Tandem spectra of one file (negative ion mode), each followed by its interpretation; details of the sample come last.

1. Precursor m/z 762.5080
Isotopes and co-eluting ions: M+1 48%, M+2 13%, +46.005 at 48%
mz:303.234 ab:1000 C20H31O2-
mz:279.233 ab:948 C18H31O2-
mz:762.510 ab:665 precursor
mz:78.959 ab:105 O3P-
mz:140.012 ab:95 C2H7NO4P-
mz:259.243 ab:95 C19H31-
mz:304.236 ab:90
mz:253.219 ab:69 C16H29O2-
mz:196.038 ab:61 C5H11NO5P-
mz:280.237 ab:55
mz:59.014 ab:51 C2H3O2-
mz:476.281 ab:50
mz:241.218 ab:42 C15H29O2-
mz:214.861 ab:38
ID: phosphatidylethanolamine; PE 18:2_20:4; C43H74NO8P; [M-H]-. Double-bond positions are not determined. Eluted at 496 s. Energy setting: 28.

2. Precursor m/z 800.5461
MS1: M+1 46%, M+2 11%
mz:277.218 ab:1000 C18H29O2-
mz:740.525 ab:635 C41H75NO8P- (loss of C2H4O2)
mz:255.233 ab:493 C16H31O2-
mz:741.527 ab:108
mz:279.234 ab:101 C18H31O2-
mz:800.547 ab:98 precursor
mz:278.221 ab:56
mz:253.218 ab:48 C16H29O2-
mz:78.959 ab:43 O3P-
mz:168.043 ab:41 C4H11NO4P-
mz:224.070 ab:41 C7H15NO5P-
mz:300.947 ab:32
ID: Head-group and chain ions give phosphatidylcholine: PC 16:0_18:3, C42H78NO8P, [M+HCOO]-. Eluted at 498 s. Energy setting: 28.

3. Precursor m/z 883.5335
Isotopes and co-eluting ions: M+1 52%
mz:883.536 ab:1000 precursor
mz:283.265 ab:528 C18H35O2-
mz:241.012 ab:388 C6H10O8P-
mz:301.218 ab:190 C20H29O2-
mz:78.959 ab:184 O3P-
mz:152.996 ab:160 C3H6O5P-
mz:223.002 ab:87 C6H8O7P-
mz:419.257 ab:67 C21H40O6P-
mz:257.228 ab:60 C19H29-
mz:581.309 ab:57 C27H50O11P-
mz:281.249 ab:52 C18H33O2-
mz:96.970 ab:48 H2O4P-
mz:297.040 ab:47
mz:303.234 ab:40 C20H31O2-
ID: [M-H]- of PI 18:0_20:5, C47H81O13P (rule-based lipid annotation). Eluted at 500 s. Energy setting: 28.

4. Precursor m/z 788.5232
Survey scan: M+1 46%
mz:281.249 ab:1000 C18H33O2-
mz:788.525 ab:617 precursor
mz:327.234 ab:470 C22H31O2-
mz:283.243 ab:202 C21H31-
mz:140.012 ab:102 C2H7NO4P-
mz:279.234 ab:87 C18H31O2-
mz:196.038 ab:77 C5H11NO5P-
mz:78.959 ab:75 O3P-
mz:282.252 ab:67
mz:478.294 ab:47 C23H45NO7P-
mz:59.014 ab:40 C2H3O2-
mz:229.196 ab:38
mz:728.525 ab:37
mz:328.237 ab:31
ID: phosphatidylethanolamine; PE 18:1_22:6; C45H76NO8P; [M-H]-. Chain lengths come from the fragments; sn-positions and double-bond positions are open. Eluted at 504 s. Energy setting: 28.

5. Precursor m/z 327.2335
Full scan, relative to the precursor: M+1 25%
mz:327.232 ab:1000 precursor
mz:283.244 ab:509 C21H31- (loss of CO2)
mz:281.250 ab:476
mz:300.955 ab:248
mz:59.014 ab:202 C2H3O2-
mz:229.196 ab:67 C17H25- (loss of C5H6O2)
ID: Composition C22H31O2-; not identified further. Possibly formed in the source. (p = 0.99). Eluted at 504 s. Energy setting: 28.

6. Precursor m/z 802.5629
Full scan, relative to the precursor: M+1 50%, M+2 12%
mz:281.249 ab:1000 C18H33O2-
mz:742.541 ab:539 C41H77NO8P- (loss of C2H4O2)
mz:253.218 ab:459 C16H29O2-
mz:279.233 ab:276 C18H31O2-
mz:255.234 ab:113 C16H31O2-
mz:743.545 ab:84
mz:802.561 ab:77 precursor
mz:282.252 ab:68
mz:168.043 ab:45 C4H11NO4P-
mz:224.070 ab:32
mz:78.959 ab:31
ID: [M+HCOO]- of PC 16:1_18:1, C42H80NO8P (rule-based lipid annotation). Chain lengths come from the fragments; sn-positions and double-bond positions are open. Eluted at 506 s. Energy setting: 28.

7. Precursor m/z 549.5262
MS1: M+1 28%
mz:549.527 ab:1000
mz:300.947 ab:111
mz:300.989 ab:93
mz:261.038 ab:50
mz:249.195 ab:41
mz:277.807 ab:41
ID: No annotation. Eluted at 506 s. Energy setting: 28.

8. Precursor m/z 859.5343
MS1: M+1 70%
mz:859.537 ab:1000 precursor
mz:305.250 ab:652 C20H33O2-
mz:255.233 ab:580 C16H31O2-
mz:241.012 ab:412 C6H10O8P-
mz:78.959 ab:205 O3P-
mz:152.996 ab:199 C3H6O5P-
mz:283.265 ab:116 C18H35O2-
mz:391.227 ab:107
mz:223.002 ab:99 C6H8O7P-
mz:800.559 ab:87
mz:297.039 ab:70 C9H14O9P-
mz:553.277 ab:62 C25H46O11P-
mz:96.970 ab:56 H2O4P-
mz:259.022 ab:51 C6H12O9P-
ID: [M-H]- of PI 16:0_20:3, C45H81O13P (rule-based lipid annotation). Eluted at 507 s. Energy setting: 28.

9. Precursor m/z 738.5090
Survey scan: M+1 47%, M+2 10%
mz:303.234 ab:1000 C20H31O2-
mz:255.233 ab:776 C16H31O2-
mz:738.510 ab:566 precursor
mz:259.243 ab:95 C19H31-
mz:140.012 ab:93 C2H7NO4P-
mz:196.038 ab:73 C5H11NO5P-
mz:304.237 ab:70
mz:78.959 ab:68 O3P-
mz:452.278 ab:56 C21H43NO7P-
mz:256.237 ab:48
mz:59.014 ab:44 C2H3O2-
ID: Level 3: PE 16:0_20:4 | C41H74NO8P | [M-H]-. Chain lengths come from the fragments; sn-positions and double-bond positions are open. Eluted at 512 s. Energy setting: 28.

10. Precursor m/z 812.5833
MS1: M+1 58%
mz:752.562 ab:1000 C43H79NO7P- (loss of C2H4O2)
mz:303.234 ab:944 C20H31O2-
mz:283.264 ab:889 C18H35O2-
mz:305.249 ab:530 C20H33O2-
mz:152.996 ab:482 C3H6O5P-
mz:78.959 ab:372 O3P-
mz:284.268 ab:338
mz:279.233 ab:294 C18H31O2-
mz:300.955 ab:266
mz:349.275 ab:222 C22H37O3-
mz:753.564 ab:202
mz:725.504 ab:177 C40H72NO8P-•
mz:304.237 ab:135
mz:466.332 ab:123 C23H49NO6P-
ID: Likely formula C44H82NO7P ([M+HCOO]-, ion C45H83NO9P-). (p = 0.91). Eluted at 519 s. Energy setting: 28.

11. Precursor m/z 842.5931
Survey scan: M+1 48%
mz:305.249 ab:1000 C20H33O2-
mz:782.572 ab:604 C44H81NO8P- (loss of C2H4O2)
mz:269.249 ab:420 C17H33O2-
mz:842.594 ab:113 precursor
mz:783.578 ab:95
mz:306.254 ab:64
mz:279.234 ab:51 C18H31O2-
mz:300.963 ab:46
mz:168.043 ab:42 C4H11NO4P-
mz:78.959 ab:35
mz:494.325 ab:34
ID: PC 17:0_20:3, C45H84NO8P, [M+HCOO]-; phosphatidylcholine by its class-specific fragments. Chain lengths come from the fragments; sn-positions and double-bond positions are open. Eluted at 521 s. Energy setting: 28.

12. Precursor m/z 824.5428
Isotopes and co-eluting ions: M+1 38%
mz:297.281 ab:1000 C19H37O2-
mz:152.996 ab:501 C3H6O5P-
mz:824.553 ab:373 precursor
mz:78.959 ab:188 O3P-
mz:303.234 ab:165 C20H31O2-
mz:737.519 ab:117
mz:217.251 ab:110
mz:297.318 ab:108 C20H41O-
mz:433.270 ab:99
mz:298.284 ab:96
mz:656.890 ab:63
mz:148.009 ab:63
mz:405.124 ab:61
mz:565.884 ab:58
ID: Fragments are those of a phosphatidylserine. Mass fits PS 19:0_20:4, C45H80NO10P, as [M-H]-. Eluted at 525 s. Energy setting: 28.

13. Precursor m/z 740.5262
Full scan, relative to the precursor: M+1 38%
mz:305.248 ab:1000 C20H33O2-
mz:740.526 ab:932 precursor
mz:300.954 ab:827
mz:279.234 ab:749 C18H31O2-
mz:255.233 ab:579 C16H31O2-
mz:277.218 ab:567 C18H29O2-
mz:281.249 ab:287 C18H33O2-
mz:283.263 ab:237
mz:78.959 ab:164 O3P-
mz:377.030 ab:153
mz:162.022 ab:133
mz:202.074 ab:130
mz:362.040 ab:130
mz:380.806 ab:126
ID: Likely formula C41H76NO8P ([M-H]-, ion C41H75NO8P-). (p = 1.00). Eluted at 528 s. Energy setting: 28.

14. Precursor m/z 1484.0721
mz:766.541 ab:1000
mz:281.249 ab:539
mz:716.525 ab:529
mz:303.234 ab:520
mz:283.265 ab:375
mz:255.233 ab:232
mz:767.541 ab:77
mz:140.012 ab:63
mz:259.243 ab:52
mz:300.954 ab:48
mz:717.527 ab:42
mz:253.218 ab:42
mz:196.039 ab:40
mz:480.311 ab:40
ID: Unassigned. Eluted at 531 s. Energy setting: 28.

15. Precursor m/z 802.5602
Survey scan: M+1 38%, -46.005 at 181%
mz:279.233 ab:1000 C18H31O2-
mz:297.281 ab:878 C19H37O2-
mz:802.566 ab:771 precursor
mz:152.996 ab:644 C3H6O5P-
mz:78.959 ab:474 O3P-
mz:281.249 ab:450 C18H33O2-
mz:283.265 ab:443 C18H35O2-
mz:255.233 ab:424 C16H31O2-
mz:742.539 ab:372 C41H77NO8P- (loss of C2H4O2)
mz:715.528 ab:213 C40H76O8P- (loss of C3H5NO2)
mz:300.964 ab:172
mz:295.265 ab:161 C19H35O2-
mz:357.281 ab:122 C24H37O2-
mz:433.275 ab:102
ID: Composition C43H81NO10P-; not identified further. Likely class: Glycerophospholipids. (p = 0.99). Eluted at 534 s. Energy setting: 28.

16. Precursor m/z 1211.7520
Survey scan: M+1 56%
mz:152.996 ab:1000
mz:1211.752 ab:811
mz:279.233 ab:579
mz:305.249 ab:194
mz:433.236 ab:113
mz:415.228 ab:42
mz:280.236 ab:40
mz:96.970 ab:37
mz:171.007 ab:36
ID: No confident match or formula. Eluted at 534 s. Energy setting: 28.

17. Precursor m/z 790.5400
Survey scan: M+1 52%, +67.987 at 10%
mz:283.267 ab:1000
mz:327.234 ab:534 C22H31O2-
mz:329.250 ab:255 C22H33O2-
mz:78.959 ab:255 O3P-
mz:140.012 ab:127 C2H7NO4P-
mz:152.996 ab:115 C3H6O5P-
mz:196.038 ab:113 C5H11NO5P-
mz:284.271 ab:97
mz:255.234 ab:96 C16H31O2-
mz:59.014 ab:74 C2H3O2-
mz:730.587 ab:67
mz:281.249 ab:61 C18H33O2-
mz:168.043 ab:56 C4H11NO4P-
mz:303.235 ab:56
ID: Head-group and chain ions give phosphatidylethanolamine: PE 18:1_22:5, C45H78NO8P, [M-H]-. Eluted at 539 s. Energy setting: 28.

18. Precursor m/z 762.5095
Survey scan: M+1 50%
mz:255.233 ab:1000 C16H31O2-
mz:762.507 ab:607 precursor
mz:327.234 ab:415 C22H31O2-
mz:283.243 ab:168 C21H31-
mz:140.012 ab:95 C2H7NO4P-
mz:59.014 ab:89 C2H3O2-
mz:125.097 ab:83 C8H13O-
mz:78.959 ab:72 O3P-
mz:256.236 ab:70
mz:300.969 ab:67
mz:452.279 ab:59 C21H43NO7P-
mz:196.037 ab:57 C5H11NO5P-
mz:281.247 ab:55
mz:704.702 ab:44
ID: phosphatidylethanolamine; PE 16:0_22:6; C43H74NO8P; [M-H]-. Chain lengths come from the fragments; sn-positions and double-bond positions are open. Eluted at 545 s. Energy setting: 28.

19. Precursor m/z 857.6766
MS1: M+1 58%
mz:797.656 ab:1000 C46H90N2O6P- (loss of C2H4O2)
mz:168.043 ab:600 C4H11NO4P-
mz:78.959 ab:546 O3P-
mz:798.660 ab:159
ID: Fragments are those of a sphingomyelin. Mass fits SM 42:2;O2, C47H93N2O6P, as [M+HCOO]-. Eluted at 547 s. Energy setting: 28.

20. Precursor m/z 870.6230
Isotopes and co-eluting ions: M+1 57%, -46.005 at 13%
mz:365.343 ab:1000 C24H45O2-
mz:870.626 ab:494 precursor
mz:152.996 ab:471 C3H6O5P-
mz:281.249 ab:374 C18H33O2-
mz:78.959 ab:311 O3P-
mz:824.664 ab:259
mz:783.593 ab:166 C45H84O8P- (loss of C3H5NO2)
mz:71.013 ab:88 C3H3O2-
mz:366.346 ab:86
mz:305.250 ab:82 C20H33O2-
mz:501.336 ab:79 C27H50O6P-
mz:89.025 ab:72 C3H5O3-
mz:101.025 ab:66 C4H5O3-
mz:825.671 ab:57
ID: Lipid: PS 18:1_24:1 (C48H90NO10P, [M-H]-). Chain lengths come from the fragments; sn-positions and double-bond positions are open. Eluted at 549 s. Energy setting: 28.

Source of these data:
Organism or sample type: Mus musculus
Instrument: Thermo Q Exactive HF hybrid Orbitrap
This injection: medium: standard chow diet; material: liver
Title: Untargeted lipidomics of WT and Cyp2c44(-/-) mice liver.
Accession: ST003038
